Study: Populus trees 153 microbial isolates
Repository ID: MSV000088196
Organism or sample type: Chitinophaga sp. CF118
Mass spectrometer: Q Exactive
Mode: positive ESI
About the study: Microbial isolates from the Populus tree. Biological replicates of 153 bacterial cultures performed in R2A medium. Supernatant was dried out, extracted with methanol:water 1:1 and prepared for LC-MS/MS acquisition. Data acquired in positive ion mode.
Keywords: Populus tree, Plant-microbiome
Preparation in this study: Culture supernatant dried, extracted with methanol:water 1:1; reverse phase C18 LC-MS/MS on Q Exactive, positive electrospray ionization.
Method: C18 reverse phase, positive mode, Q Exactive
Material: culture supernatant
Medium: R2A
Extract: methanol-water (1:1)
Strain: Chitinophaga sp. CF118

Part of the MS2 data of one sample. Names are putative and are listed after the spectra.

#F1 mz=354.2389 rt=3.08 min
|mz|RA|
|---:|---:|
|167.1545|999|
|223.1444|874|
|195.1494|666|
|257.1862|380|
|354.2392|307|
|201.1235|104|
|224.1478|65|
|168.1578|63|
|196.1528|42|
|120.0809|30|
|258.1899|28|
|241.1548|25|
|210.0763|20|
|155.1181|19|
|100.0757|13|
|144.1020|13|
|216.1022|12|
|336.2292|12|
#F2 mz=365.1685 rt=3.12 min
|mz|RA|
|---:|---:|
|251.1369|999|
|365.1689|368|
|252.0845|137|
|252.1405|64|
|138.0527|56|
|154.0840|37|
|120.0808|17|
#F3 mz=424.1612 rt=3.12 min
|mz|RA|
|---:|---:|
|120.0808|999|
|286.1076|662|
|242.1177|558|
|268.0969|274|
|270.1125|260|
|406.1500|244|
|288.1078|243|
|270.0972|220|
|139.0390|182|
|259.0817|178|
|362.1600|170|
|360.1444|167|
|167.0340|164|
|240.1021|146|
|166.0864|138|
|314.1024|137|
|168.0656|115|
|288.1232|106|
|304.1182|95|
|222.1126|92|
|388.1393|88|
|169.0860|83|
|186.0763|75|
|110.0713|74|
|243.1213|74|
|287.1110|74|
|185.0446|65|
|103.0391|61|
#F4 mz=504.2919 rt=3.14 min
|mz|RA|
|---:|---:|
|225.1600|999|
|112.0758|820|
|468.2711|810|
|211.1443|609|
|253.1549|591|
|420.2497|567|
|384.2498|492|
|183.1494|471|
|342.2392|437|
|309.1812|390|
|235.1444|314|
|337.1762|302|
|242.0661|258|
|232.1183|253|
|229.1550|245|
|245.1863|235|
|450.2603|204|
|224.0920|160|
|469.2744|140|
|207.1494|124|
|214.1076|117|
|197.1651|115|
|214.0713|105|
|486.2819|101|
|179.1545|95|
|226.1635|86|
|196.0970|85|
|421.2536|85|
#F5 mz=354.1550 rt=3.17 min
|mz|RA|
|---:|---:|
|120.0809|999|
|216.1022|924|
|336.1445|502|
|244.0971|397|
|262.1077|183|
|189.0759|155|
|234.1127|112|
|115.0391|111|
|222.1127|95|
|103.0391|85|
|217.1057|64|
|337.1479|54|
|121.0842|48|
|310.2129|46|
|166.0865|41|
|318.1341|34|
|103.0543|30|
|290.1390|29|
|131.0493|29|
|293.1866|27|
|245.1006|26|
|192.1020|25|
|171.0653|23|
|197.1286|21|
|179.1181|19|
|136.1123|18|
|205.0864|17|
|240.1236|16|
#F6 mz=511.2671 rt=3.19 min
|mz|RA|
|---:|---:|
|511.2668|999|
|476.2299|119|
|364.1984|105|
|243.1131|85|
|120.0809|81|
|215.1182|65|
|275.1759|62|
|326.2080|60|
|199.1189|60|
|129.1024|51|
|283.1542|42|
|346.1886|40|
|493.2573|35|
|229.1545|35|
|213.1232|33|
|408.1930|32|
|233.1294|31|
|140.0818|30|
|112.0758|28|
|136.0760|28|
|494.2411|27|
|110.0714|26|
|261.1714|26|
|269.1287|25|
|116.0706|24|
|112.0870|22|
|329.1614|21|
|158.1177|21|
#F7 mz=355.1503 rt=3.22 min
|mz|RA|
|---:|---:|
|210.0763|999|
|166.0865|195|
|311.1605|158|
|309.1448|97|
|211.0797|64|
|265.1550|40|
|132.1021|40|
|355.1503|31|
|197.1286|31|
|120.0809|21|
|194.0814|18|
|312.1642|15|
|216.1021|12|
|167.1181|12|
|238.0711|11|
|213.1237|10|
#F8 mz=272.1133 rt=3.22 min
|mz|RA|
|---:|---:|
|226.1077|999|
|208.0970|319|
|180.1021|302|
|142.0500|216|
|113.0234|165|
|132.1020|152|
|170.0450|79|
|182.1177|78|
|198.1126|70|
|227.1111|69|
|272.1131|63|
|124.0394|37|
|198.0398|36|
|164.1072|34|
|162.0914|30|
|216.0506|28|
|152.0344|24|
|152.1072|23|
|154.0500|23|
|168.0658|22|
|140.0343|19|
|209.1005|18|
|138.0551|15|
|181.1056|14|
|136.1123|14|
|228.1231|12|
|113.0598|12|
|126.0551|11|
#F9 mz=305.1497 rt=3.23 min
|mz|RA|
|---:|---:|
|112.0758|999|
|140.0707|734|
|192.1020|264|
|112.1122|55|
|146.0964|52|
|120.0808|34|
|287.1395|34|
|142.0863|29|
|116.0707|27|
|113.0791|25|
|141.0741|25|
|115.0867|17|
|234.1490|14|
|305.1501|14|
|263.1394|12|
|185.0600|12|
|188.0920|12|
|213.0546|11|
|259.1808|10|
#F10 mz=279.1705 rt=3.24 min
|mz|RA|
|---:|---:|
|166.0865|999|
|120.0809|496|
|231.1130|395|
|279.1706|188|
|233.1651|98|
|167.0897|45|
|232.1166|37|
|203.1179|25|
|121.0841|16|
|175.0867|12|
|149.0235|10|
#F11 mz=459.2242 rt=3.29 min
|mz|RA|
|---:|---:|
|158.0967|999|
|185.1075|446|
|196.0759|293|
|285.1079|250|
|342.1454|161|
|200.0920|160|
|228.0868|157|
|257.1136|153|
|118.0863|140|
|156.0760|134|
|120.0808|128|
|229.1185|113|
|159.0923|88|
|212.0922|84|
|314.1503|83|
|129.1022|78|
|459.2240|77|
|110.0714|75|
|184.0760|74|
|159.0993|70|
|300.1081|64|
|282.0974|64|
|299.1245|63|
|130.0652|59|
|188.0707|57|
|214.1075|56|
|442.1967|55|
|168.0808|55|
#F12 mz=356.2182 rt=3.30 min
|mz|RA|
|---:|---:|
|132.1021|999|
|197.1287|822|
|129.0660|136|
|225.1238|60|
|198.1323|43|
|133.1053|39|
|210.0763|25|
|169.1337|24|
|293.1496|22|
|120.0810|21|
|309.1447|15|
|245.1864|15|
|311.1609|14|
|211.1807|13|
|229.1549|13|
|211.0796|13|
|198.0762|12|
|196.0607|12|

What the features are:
F1 (354.2389): C18H32N3O4+; most likely C18H31N3O4 as [M+H]+. No structure assigned. Class: Carboxylic acids and derivatives.
Peak formulas, by exact mass: m/z 354.2392 C18H32N3O4+ (precursor); m/z 257.1862 C13H25N2O3+ loss of C5H7NO; m/z 223.1444 C12H19N2O2+; m/z 201.1235 C9H17N2O3+; m/z 195.1494 C11H19N2O+; m/z 167.1545 C10H19N2+
F2 (365.1685): C16H26N2NaO6+; most likely C16H26N2O6 as [M+Na]+. No structure assigned.
Peak formulas, by exact mass: m/z 365.1689 C16H26N2NaO6+ (precursor); m/z 252.0845 C10H15NNaO5+; m/z 251.1369 C11H20N2NaO3+; m/z 138.0527 C5H9NNaO2+
F3 (424.1612): Composition C20H26NO9+; not identified further. Class: Carboxylic acids and derivatives.
Peak formulas, by exact mass: m/z 406.1500 C20H24NO8+ loss of H2O; m/z 388.1393 C20H22NO7+ loss of 2 H2O; m/z 362.1600 C19H24NO6+ loss of CH2O3; m/z 360.1444 C19H22NO6+ loss of CH2O2 + H2O; m/z 314.1024 C17H16NO5+; m/z 304.1182 C16H18NO5+; m/z 288.1232 C16H18NO4+; m/z 288.1078 C12H18NO7+; m/z 286.1076 C16H16NO4+; m/z 270.1125 C16H16NO3+; m/z 270.0972 C12H16NO6+; m/z 259.0817 C11H15O7+; m/z 242.1177 C15H16NO2+; m/z 240.1021 C15H14NO2+; m/z 222.1126 C12H16NO3+; m/z 186.0763 C8H12NO4+; m/z 185.0446 C8H9O5+; m/z 169.0860 C9H13O3+; m/z 168.0656 C8H10NO3+; m/z 167.0340 C8H7O4+; m/z 166.0864 C9H12NO2+; m/z 139.0390 C7H7O3+; m/z 103.0391 C4H7O3+
F4 (504.2919): C23H42N3O9+; most likely C23H41N3O9 as [M+H]+. No structure assigned.
Peak formulas, by exact mass: m/z 486.2819 C23H40N3O8+ loss of H2O; m/z 468.2711 C23H38N3O7+ loss of 2 H2O; m/z 450.2603 C23H36N3O6+ loss of 3 H2O; m/z 420.2497 C22H34N3O5+ loss of CH8O4; m/z 384.2498 C19H34N3O5+; m/z 342.2392 C17H32N3O4+; m/z 309.1812 C16H25N2O4+; m/z 253.1549 C13H21N2O3+; m/z 245.1863 C12H25N2O3+; m/z 242.0661 C10H12NO6+; m/z 235.1444 C13H19N2O2+; m/z 232.1183 C10H18NO5+; m/z 229.1550 C11H21N2O3+; m/z 225.1600 C12H21N2O2+; m/z 224.0920 C11H14NO4+; m/z 214.1076 C10H16NO4+; m/z 214.0713 C9H12NO5+; m/z 211.1443 C11H19N2O2+; m/z 207.1494 C12H19N2O+; m/z 197.1651 C11H21N2O+; m/z 196.0970 C10H14NO3+; m/z 183.1494 C10H19N2O+; m/z 179.1545 C11H19N2+; m/z 112.0758 C6H10NO+
F5 (354.1550): C17H24NO7+; most likely C17H23NO7 as [M+H]+. No structure assigned. Class: Carboxylic acids and derivatives.
Peak formulas, by exact mass: m/z 336.1445 C17H22NO6+ loss of H2O; m/z 262.1077 C14H16NO4+ loss of C3H8O3; m/z 244.0971 C14H14NO3+; m/z 234.1127 C13H16NO3+; m/z 222.1127 C12H16NO3+; m/z 216.1022 C13H14NO2+; m/z 189.0759 C8H13O5+; m/z 166.0865 C9H12NO2+; m/z 115.0391 C5H7O3+; m/z 103.0391 C4H7O3+
F6 (511.2671): C26H35N6O5+; most likely C26H34N6O5 as [M+H]+. No structure assigned. Class: Polypeptides.
Peak formulas, by exact mass: m/z 511.2668 C26H35N6O5+ (precursor); m/z 494.2411 C26H32N5O5+ loss of NH3; m/z 493.2573 C26H33N6O4+ loss of H2O; m/z 476.2299 C26H30N5O4+ loss of H2O + NH3; m/z 408.1930 C23H26N3O4+; m/z 364.1984 C17H26N5O4+; m/z 346.1886 C17H24N5O3+; m/z 329.1614 C17H21N4O3+; m/z 326.2080 C16H28N3O4+; m/z 283.1542 C15H23O5+; m/z 275.1759 C16H23N2O2+; m/z 269.1287 C16H17N2O2+; m/z 261.1714 C14H21N4O+; m/z 243.1131 C14H15N2O2+; m/z 233.1294 C13H17N2O2+; m/z 229.1545 C11H21N2O3+; m/z 215.1182 C13H15N2O+; m/z 213.1232 C10H17N2O3+; m/z 199.1189 C8H15N4O2+; m/z 158.1177 C8H16NO2+; m/z 140.0818 C6H10N3O+; m/z 136.0760 C8H10NO+; m/z 116.0706 C5H10NO2+; m/z 112.0870 C5H10N3+; m/z 112.0758 C6H10NO+; m/z 110.0714 C5H8N3+
F7 (355.1503): C16H23N2O7+; most likely C16H22N2O7 as [M+H]+. No structure assigned. Class: Carboxylic acids and derivatives.
Peak formulas, by exact mass: m/z 355.1503 C16H23N2O7+ (precursor); m/z 311.1605 C15H23N2O5+ loss of CO2; m/z 309.1448 C15H21N2O5+ loss of CH2O2; m/z 265.1550 C14H21N2O3+ loss of C2H2O4; m/z 210.0763 C10H12NO4+; m/z 166.0865 C9H12NO2+; m/z 132.1021 C6H14NO2+
F8 (272.1133): C12H18NO6+; most likely C12H17NO6 as [M+H]+. No structure assigned.
Peak formulas, by exact mass: m/z 272.1131 C12H18NO6+ (precursor); m/z 226.1077 C11H16NO4+ loss of CH2O2; m/z 208.0970 C11H14NO3+ loss of CH2O2 + H2O; m/z 198.1126 C10H16NO3+ loss of C2H2O3; m/z 182.1177 C10H16NO2+ loss of C2H2O4; m/z 180.1021 C10H14NO2+ loss of C2H4O4; m/z 170.0450 C7H8NO4+; m/z 142.0500 C6H8NO3+; m/z 132.1020 C6H14NO2+; m/z 113.0234 C5H5O3+
F9 (305.1497): C16H21N2O4+; most likely C16H20N2O4 as [M+H]+. No structure assigned.
Chance of each structure for C16H20N2O4 [M+H]+: CC(=O)N1CCCC1C(=O)NC(Cc1ccccc1)C(=O)O 0.28; CC(=O)NC(Cc1ccccc1)C(=O)N1CCCC1C(=O)O 0.06; not listed 0.66
Peak formulas, by exact mass: m/z 305.1501 C16H21N2O4+ (precursor); m/z 192.1020 C11H14NO2+; m/z 146.0964 C10H12N+; m/z 140.0707 C7H10NO2+; m/z 112.1122 C7H14N+; m/z 112.0758 C6H10NO+
F10 (279.1705): Composition C15H23N2O3+; not identified further. Class: Carboxylic acids and derivatives.
Peak formulas, by exact mass: m/z 279.1706 C15H23N2O3+ (precursor); m/z 233.1651 C14H21N2O+ loss of CH2O2; m/z 231.1130 C13H15N2O2+ loss of C2H8O; m/z 166.0865 C9H12NO2+
F11 (459.2242): C23H31N4O6+; most likely C23H30N4O6 as [M+H]+. No structure assigned. Class: Carboxylic acids and derivatives.
Peak formulas, by exact mass: m/z 459.2240 C23H31N4O6+ (precursor); m/z 442.1967 C23H28N3O6+ loss of NH3; m/z 342.1454 C18H20N3O4+; m/z 314.1503 C17H20N3O3+; m/z 299.1245 C13H19N2O6+; m/z 285.1079 C12H17N2O6+; m/z 282.0974 C13H16NO6+; m/z 257.1136 C11H17N2O5+; m/z 229.1185 C10H17N2O4+; m/z 228.0868 C10H14NO5+; m/z 214.1075 C10H16NO4+; m/z 212.0922 C10H14NO4+; m/z 200.0920 C9H14NO4+; m/z 196.0759 C13H10NO+; m/z 188.0707 C11H10NO2+; m/z 185.1075 C12H13N2+; m/z 184.0760 C12H10NO+; m/z 168.0808 C12H10N+; m/z 159.0923 C10H11N2+; m/z 158.0967 C11H12N+; m/z 156.0760 C6H10N3O2+; m/z 130.0652 C9H8N+; m/z 118.0863 C5H12NO2+; m/z 110.0714 C5H8N3+
F12 (356.2182): C17H30N3O5+; most likely C17H29N3O5 as [M+H]+. No structure assigned.
Peak formulas, by exact mass: m/z 225.1238 C11H17N2O3+; m/z 197.1287 C10H17N2O2+; m/z 132.1021 C6H14NO2+; m/z 129.0660 C5H9N2O2+
